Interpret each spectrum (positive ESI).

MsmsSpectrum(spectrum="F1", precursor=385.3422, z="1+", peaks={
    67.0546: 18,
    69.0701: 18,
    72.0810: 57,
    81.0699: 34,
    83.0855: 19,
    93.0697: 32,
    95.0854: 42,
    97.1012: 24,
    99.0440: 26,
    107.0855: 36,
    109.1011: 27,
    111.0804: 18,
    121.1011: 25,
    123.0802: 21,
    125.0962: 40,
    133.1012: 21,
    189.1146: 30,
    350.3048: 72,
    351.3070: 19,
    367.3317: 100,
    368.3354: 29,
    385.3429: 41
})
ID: Best formula C22H44N2O3 as [M+H]+; not identified further. Elutes at 4.1 min.
Peak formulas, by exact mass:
385.3429: precursor
367.3317: C22H43N2O2+
350.3048: C22H40NO2+
133.1012: C10H13+
121.1011: C9H13+
111.0804: C7H11O+
109.1011: C8H13+
107.0855: C8H11+
99.0440: C5H7O2+
97.1012: C7H13+
95.0854: C7H11+
93.0697: C7H9+
83.0855: C6H11+
81.0699: C6H9+
72.0810: C4H10N+
69.0701: C5H9+
67.0546: C5H7+

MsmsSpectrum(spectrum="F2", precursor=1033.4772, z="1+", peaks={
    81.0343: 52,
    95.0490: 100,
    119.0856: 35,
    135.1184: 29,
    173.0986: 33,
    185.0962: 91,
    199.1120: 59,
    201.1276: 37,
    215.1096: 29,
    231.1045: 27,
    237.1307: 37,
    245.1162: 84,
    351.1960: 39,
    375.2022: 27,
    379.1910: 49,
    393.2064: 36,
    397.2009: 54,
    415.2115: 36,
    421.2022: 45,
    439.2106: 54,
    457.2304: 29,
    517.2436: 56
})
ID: Ion formula C56H73O18+; adduct and structure open. Elutes at 3.9 min.
Peak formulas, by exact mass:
517.2436: C28H37O9+
457.2304: C19H37O12+
439.2106: C26H31O6+
421.2022: C26H29O5+
415.2115: C24H31O6+
397.2009: C24H29O5+
393.2064: C25H29O4+
379.1910: C24H27O4+
375.2022: C18H31O8+
351.1960: C23H27O3+
245.1162: C15H17O3+
201.1276: C14H17O+
199.1120: C14H15O+
185.0962: C13H13O+
119.0856: C9H11+
95.0490: C6H7O+
81.0343: C5H5O+

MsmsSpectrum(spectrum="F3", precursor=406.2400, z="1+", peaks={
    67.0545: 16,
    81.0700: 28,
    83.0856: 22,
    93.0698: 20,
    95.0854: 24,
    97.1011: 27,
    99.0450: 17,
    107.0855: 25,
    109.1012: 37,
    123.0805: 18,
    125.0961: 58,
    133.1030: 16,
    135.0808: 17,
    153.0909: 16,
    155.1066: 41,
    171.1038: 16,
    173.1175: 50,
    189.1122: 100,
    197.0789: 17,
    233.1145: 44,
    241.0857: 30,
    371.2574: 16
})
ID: C19H36NO8+; most likely C19H32O8 as [M+NH4]+. No structure assigned. Elutes at 4.0 min.
Peak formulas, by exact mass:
189.1122: C9H17O4+
173.1175: C9H17O3+
171.1038: C12H13N+•
155.1066: C9H15O2+
153.0909: C9H13O2+
135.0808: C9H11O+
109.1012: C8H13+
107.0855: C8H11+
99.0450: C5H7O2+
97.1011: C7H13+
95.0854: C7H11+
93.0698: C7H9+
83.0856: C6H11+
81.0700: C6H9+
67.0545: C5H7+
Chance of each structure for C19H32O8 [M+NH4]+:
0.20 9-(8-carboxyoctanoyloxymethoxy)-9-oxononanoic acid, O=C(O)CCCCCCCC(=O)OCOC(=O)CCCCCCCC(=O)O
0.03 O=C(O)CCCCCCCC(=O)OC(CCCCCCCC(=O)O)C(=O)O (in silico)
0.77 none of these

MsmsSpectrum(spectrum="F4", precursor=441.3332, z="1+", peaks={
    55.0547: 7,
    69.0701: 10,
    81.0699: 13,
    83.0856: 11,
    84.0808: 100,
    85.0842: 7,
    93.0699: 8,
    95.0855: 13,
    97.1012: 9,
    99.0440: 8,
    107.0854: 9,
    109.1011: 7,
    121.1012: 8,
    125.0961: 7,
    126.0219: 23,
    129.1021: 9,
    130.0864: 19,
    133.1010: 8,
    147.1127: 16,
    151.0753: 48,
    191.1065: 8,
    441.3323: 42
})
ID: C24H45N2O5+; most likely C24H44N2O5 as [M+H]+. No structure assigned. Class: Carboxylic acids and derivatives. Elutes at 4.1 min.
Peak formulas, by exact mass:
441.3323: precursor
191.1065: C12H15O2+
151.0753: C9H11O2+
147.1127: C6H15N2O2+
133.1010: C10H13+
130.0864: C6H12NO2+
129.1021: C6H13N2O+
121.1012: C9H13+
109.1011: C8H13+
107.0854: C8H11+
99.0440: C5H7O2+
97.1012: C7H13+
95.0855: C7H11+
93.0699: C7H9+
84.0808: C5H10N+
83.0856: C6H11+
81.0699: C6H9+
69.0701: C5H9+
55.0547: C4H7+

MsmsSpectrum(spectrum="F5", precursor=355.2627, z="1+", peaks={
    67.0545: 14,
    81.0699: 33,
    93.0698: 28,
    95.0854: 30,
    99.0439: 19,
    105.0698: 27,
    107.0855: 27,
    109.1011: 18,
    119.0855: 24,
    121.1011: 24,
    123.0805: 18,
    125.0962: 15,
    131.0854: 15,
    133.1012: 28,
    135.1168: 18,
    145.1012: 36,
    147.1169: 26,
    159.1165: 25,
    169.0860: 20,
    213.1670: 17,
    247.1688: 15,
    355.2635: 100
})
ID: Ion formula C24H35O2+; adduct and structure open. Elutes at 3.9 min.
Peak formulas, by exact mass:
355.2635: precursor
247.1688: C16H23O2+
159.1165: C12H15+
147.1169: C11H15+
145.1012: C11H13+
135.1168: C10H15+
133.1012: C10H13+
131.0854: C10H11+
121.1011: C9H13+
119.0855: C9H11+
109.1011: C8H13+
107.0855: C8H11+
105.0698: C8H9+
99.0439: C5H7O2+
95.0854: C7H11+
93.0698: C7H9+
81.0699: C6H9+
67.0545: C5H7+

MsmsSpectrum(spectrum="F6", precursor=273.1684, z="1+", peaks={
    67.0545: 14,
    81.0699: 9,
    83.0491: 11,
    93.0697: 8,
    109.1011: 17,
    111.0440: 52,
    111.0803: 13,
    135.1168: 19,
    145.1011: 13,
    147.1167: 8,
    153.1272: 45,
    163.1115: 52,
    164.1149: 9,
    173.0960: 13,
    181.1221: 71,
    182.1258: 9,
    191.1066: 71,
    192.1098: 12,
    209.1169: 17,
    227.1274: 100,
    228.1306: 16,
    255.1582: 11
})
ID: C14H25O5+; most likely C14H24O5 as [M+H]+. No structure assigned. Elutes at 4.0 min.
Peak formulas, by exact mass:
255.1582: C14H23O4+
227.1274: C12H19O4+
209.1169: C12H17O3+
191.1066: C12H15O2+
181.1221: C11H17O2+
173.0960: C12H13O+
163.1115: C11H15O+
153.1272: C10H17O+
147.1167: C11H15+
145.1011: C11H13+
135.1168: C10H15+
111.0803: C7H11O+
111.0440: C6H7O2+
109.1011: C8H13+
93.0697: C7H9+
83.0491: C5H7O+
81.0699: C6H9+
67.0545: C5H7+

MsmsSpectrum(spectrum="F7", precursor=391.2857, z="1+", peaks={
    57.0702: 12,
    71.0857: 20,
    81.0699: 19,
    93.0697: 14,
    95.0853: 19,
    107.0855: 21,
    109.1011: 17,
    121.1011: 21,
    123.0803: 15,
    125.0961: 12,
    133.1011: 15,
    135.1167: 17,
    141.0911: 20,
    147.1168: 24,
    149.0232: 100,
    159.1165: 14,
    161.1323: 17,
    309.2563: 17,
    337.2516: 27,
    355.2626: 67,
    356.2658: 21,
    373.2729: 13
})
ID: Ion formula probably C24H39O4+. Class: Steroids and steroid derivatives. Elutes at 4.2 min.
Peak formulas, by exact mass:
373.2729: C24H37O3+
355.2626: C24H35O2+
337.2516: C24H33O+
309.2563: C23H33+
161.1323: C12H17+
159.1165: C12H15+
149.0232: C8H5O3+
147.1168: C11H15+
141.0911: C8H13O2+
135.1167: C10H15+
133.1011: C10H13+
121.1011: C9H13+
109.1011: C8H13+
107.0855: C8H11+
95.0853: C7H11+
93.0697: C7H9+
81.0699: C6H9+
71.0857: C5H11+
57.0702: C4H9+

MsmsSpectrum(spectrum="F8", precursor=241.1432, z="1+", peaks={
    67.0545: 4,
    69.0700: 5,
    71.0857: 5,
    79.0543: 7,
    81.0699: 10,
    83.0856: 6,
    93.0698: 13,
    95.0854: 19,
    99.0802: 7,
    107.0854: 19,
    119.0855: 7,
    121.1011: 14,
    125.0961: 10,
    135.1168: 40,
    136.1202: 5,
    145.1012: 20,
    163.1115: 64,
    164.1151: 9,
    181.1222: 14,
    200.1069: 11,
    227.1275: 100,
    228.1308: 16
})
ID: C13H21O4+; most likely C13H20O4 as [M+H]+. No structure assigned. Elutes at 4.1 min.
Peak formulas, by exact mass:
227.1275: C12H19O4+
181.1222: C11H17O2+
163.1115: C11H15O+
145.1012: C11H13+
135.1168: C10H15+
121.1011: C9H13+
119.0855: C9H11+
107.0854: C8H11+
99.0802: C6H11O+
95.0854: C7H11+
93.0698: C7H9+
83.0856: C6H11+
81.0699: C6H9+
79.0543: C6H7+
71.0857: C5H11+
69.0700: C5H9+
67.0545: C5H7+

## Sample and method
Organism: Homo sapiens
Instrument: Q Exactive
Preparation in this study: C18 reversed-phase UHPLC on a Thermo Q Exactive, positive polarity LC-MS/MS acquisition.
Material: feces
Method: C18 RP-UHPLC, positive mode, Q Exactive
Title: ONR HumanStudy
Accession: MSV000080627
